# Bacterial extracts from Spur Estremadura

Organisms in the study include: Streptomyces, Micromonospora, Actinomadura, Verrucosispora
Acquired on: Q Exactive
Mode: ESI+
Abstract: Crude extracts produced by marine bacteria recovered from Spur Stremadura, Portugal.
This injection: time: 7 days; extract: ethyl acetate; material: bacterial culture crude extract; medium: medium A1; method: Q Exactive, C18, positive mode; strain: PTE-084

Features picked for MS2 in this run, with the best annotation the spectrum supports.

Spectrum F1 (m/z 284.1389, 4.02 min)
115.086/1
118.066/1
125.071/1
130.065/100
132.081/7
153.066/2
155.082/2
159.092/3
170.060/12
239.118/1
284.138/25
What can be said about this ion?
C16H17N3O2, seen as [M+H]+. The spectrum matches cyclo(L-Trp-L-Pro), C1CC2C(=O)NC(Cc3c[nH]c4ccccc34)C(=O)N2C1 (MSI level 2). Belongs to Organic acids and derivatives > Carboxylic acids and derivatives.

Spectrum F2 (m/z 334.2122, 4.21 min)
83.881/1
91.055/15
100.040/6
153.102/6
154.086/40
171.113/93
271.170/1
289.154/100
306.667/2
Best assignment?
Ion C18H28N3O3+; neutral C18H27N3O3, RDBE 7; structure open.

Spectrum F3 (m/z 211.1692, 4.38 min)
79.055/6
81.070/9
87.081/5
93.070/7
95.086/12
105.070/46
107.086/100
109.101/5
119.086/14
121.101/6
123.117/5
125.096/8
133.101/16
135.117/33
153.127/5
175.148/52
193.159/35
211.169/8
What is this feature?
Ion formula C13H23O2+; adduct and structure open.

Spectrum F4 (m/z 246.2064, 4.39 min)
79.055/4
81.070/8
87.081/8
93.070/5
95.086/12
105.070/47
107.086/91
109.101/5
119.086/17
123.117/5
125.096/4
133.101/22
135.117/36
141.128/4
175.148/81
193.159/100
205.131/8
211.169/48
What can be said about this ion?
Likely formula C13H24O3 ([M+NH4]+, ion C13H28NO3+).

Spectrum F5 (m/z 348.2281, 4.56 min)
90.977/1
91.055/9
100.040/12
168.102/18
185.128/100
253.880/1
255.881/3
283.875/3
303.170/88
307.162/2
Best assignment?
Ion formula probably C19H30N3O3+. This ion alone may not settle the call.

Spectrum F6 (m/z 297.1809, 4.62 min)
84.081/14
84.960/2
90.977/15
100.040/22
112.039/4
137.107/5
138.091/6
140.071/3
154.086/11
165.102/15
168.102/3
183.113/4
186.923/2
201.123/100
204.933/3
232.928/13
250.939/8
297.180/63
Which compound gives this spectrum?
Ion formula C15H25N2O4+; adduct and structure open.

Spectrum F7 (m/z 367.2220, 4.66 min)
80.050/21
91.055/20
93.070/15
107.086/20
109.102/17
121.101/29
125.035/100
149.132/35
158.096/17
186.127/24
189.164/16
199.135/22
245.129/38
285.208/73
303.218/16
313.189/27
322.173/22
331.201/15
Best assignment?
Likely formula C19H30N2O5 ([M+H]+, ion C19H31N2O5+).
Ranked candidates for C19H30N2O5 [M+H]+: 13% Heronapyrrole D, CC(=CCc1c[nH]c([N+](=O)[O-])c1)CCC(O)C1(C)CCC(C(C)(C)O)O1 | 87% not listed

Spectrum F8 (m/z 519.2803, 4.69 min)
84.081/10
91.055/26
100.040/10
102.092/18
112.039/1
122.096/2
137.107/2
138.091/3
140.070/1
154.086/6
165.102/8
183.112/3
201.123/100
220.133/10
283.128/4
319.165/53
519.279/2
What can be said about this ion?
Likely formula C26H38N4O7 ([M+H]+, ion C26H39N4O7+).
Ranked candidates: 43% O=C(CCC(=O)N(O)CCCCCN1C(=O)CCC1=O)NCCCCCN(O)C(=O)Cc1ccccc1 as [M+H]+ | 8% O=C(O)CCC(=O)NCCCCCN(O)C(=O)CCC(=O)NCCCCCN(O)C(=O)Cc1ccccc1 as [M+H-H2O]+ | 49% not listed

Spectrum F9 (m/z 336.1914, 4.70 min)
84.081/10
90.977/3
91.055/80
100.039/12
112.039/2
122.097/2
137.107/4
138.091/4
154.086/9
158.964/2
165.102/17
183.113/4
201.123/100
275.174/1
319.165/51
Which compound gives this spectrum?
Likely formula C17H25N3O4 ([M+H]+, ion C17H26N3O4+). Likely class: Benzene and substituted derivatives.

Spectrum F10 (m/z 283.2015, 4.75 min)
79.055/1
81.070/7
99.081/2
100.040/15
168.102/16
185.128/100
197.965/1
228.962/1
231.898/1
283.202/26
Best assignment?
Likely formula C15H26N2O3 ([M+H]+, ion C15H27N2O3+).

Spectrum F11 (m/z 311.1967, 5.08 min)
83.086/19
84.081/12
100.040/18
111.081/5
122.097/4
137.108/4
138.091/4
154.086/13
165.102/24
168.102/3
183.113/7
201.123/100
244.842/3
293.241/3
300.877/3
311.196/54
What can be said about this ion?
Ion formula C16H27N2O4+; adduct and structure open.

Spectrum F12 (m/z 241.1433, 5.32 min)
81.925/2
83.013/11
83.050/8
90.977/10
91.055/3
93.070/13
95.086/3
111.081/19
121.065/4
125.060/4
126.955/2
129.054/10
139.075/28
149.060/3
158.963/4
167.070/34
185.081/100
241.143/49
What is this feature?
Likely formula C13H20O4 ([M+H]+, ion C13H21O4+).

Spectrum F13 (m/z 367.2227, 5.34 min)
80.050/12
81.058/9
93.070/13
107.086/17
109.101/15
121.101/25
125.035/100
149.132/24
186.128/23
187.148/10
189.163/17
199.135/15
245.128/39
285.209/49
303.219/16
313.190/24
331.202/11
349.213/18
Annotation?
Likely formula C19H30N2O5 ([M+H]+, ion C19H31N2O5+).
Ranked candidates for C19H30N2O5 [M+H]+: 13% Heronapyrrole D, CC(=CCc1c[nH]c([N+](=O)[O-])c1)CCC(O)C1(C)CCC(C(C)(C)O)O1 | 87% not listed

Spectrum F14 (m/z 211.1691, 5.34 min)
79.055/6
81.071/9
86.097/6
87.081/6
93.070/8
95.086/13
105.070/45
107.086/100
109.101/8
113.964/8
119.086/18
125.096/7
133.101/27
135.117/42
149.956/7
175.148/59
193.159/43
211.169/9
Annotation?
Likely formula C13H22O2 ([M+H]+, ion C13H23O2+).

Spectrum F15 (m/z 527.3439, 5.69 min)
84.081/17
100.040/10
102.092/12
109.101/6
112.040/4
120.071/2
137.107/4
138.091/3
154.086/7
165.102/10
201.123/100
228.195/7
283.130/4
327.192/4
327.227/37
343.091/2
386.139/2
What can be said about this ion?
Likely formula C26H46N4O7 ([M+H]+, ion C26H47N4O7+).

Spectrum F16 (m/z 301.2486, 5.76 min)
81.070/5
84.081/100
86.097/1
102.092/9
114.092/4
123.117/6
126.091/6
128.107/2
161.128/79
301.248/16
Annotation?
Likely formula C16H32N2O3 ([M+H]+, ion C16H33N2O3+).

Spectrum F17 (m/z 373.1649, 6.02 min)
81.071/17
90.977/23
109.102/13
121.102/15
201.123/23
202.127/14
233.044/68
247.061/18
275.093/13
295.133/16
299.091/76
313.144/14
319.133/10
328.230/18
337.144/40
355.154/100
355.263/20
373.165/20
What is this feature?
Ion formula C21H25O6+; adduct and structure open.

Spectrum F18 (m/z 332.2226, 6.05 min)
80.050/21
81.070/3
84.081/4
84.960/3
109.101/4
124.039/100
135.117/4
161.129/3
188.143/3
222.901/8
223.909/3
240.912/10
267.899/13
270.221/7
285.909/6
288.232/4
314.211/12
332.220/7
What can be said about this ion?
Ion formula C20H30NO3+; adduct and structure open.

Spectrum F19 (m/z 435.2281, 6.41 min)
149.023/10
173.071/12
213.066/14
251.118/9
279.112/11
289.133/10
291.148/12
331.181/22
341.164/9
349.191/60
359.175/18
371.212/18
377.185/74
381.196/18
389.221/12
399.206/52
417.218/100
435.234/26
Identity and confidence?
Ion formula probably C26H31N2O4+.

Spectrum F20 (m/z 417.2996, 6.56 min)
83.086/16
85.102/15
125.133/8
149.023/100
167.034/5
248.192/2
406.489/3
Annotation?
Likely formula C26H40O4 ([M+H]+, ion C26H41O4+).
Ranked candidates for C26H40O4 [M+H]+: 13% CCCCCC=CCCOC(=O)c1ccccc1C(=O)OCCCCCCCCC (in silico) | 87% not listed

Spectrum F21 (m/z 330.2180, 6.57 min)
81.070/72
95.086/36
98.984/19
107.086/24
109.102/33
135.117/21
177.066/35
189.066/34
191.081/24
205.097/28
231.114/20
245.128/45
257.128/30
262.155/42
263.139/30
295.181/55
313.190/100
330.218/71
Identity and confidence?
Ion C19H28N3O2+; neutral C19H27N3O2, RDBE 8; structure open.

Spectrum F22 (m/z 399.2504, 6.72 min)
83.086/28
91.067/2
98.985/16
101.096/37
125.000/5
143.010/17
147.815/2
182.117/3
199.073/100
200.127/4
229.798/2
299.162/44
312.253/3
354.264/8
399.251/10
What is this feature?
Level 2: Tri(butoxyethyl)phosphate | C18H39O7P | [M+H]+ | C(CC)COCCOP(=O)(OCCOCCCC)OCCOCCCC. Belongs to Organic phosphoric acids and derivatives.

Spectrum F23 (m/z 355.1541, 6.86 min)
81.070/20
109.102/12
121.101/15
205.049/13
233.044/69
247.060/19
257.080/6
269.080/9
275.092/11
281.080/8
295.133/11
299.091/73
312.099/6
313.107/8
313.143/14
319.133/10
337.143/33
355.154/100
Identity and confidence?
Ion formula C21H23O5+; adduct and structure open.

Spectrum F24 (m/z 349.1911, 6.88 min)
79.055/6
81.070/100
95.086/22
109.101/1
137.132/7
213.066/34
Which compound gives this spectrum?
Likely formula C22H24N2O2 ([M+H]+, ion C22H25N2O2+).
Ranked candidates for C22H24N2O2 [M+H]+: 14% 1-hydroxy-7-oxolavanducyanin, CC1=C(Cn2c3cc(=O)ccc-3nc3c(O)cccc32)CCC(C)(C)C1 | 5% Phenaziterpene A, CC(C)=CCCC(C)=CCOc1cccc2nc3c(O)cccc3nc12 | 4% Phenazine SC, CC(C)=CCCC(C)=CCOc1ccc(O)c2nc3ccccc3nc12 | 77% not listed

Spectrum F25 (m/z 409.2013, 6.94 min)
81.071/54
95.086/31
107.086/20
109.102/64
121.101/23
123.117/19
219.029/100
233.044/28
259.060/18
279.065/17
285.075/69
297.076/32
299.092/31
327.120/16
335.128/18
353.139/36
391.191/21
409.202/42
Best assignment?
Ion formula probably C25H29O5+.

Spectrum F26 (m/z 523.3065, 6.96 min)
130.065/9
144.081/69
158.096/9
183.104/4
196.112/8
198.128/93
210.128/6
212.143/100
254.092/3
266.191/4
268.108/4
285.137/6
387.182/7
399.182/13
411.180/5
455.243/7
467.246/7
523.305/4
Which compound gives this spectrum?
Level 3: related to the [M+H]+ ion of Amauromine, C=CC(C)(C)C12CC3C(=O)N4C(CC5(C(C)(C)C=C)c6ccccc6NC45)C(=O)N3C1Nc1ccccc12, with +CH2 (+14.0157 Da). So [M+H]+ of C33H38N4O2. The formula is firmer than the structure.

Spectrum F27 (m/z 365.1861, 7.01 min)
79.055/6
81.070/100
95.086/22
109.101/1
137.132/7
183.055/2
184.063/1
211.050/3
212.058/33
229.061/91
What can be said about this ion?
Likely formula C22H24N2O3 ([M+H]+, ion C22H25N2O3+). Likely class: Diazanaphthalenes.
Ranked candidates for C22H24N2O3 [M+H]+: 24% Marinophenazine A, CC(C)=CCCC(C)=CCOc1cccc2c1nc1cccc(O)c1[n+]2[O-] | 76% not listed

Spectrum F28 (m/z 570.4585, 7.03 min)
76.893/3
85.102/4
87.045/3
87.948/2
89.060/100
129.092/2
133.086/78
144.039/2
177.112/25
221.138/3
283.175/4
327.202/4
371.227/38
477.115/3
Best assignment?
Likely formula C29H60O9 ([M+NH4]+, ion C29H64NO9+).
Ranked candidates for C29H60O9 [M+NH4]+: 26% CCCCCCCCCCCC(C)OCCOCCOCCOCCOCCOCCOCCOCCO | 14% CCCCCCCCCCCCCOCCOCCOCCOCCOCCOCCOCCOCCO | 4% CCCCCCCCCCC(CC)OCCOCCOCCOCCOCCOCCOCCOCCO (in silico) | 3% CCCCCCC(CCCCCC)OCCOCCOCCOCCOCCOCCOCCOCCO (in silico) | 53% not listed

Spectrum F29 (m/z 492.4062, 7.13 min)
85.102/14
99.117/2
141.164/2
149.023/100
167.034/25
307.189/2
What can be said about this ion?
Likely formula C30H50O4 ([M+NH4]+, ion C30H54NO4+). Likely class: Benzene and substituted derivatives.
Ranked candidates for C30H50O4 [M+NH4]+: 4% Diundecyl phthalate, CCCCCCCCCCCOC(=O)c1ccccc1C(=O)OCCCCCCCCCCC | 3% bis(9-methyldecyl) benzene-1,4-dicarboxylate, CC(C)CCCCCCCCOC(=O)c1ccc(C(=O)OCCCCCCCCC(C)C)cc1 | 3% CCCCCCCCCCCCOC(=O)c1ccc(C(=O)OCCCCCCCCCC)cc1 (in silico) | 90% not listed
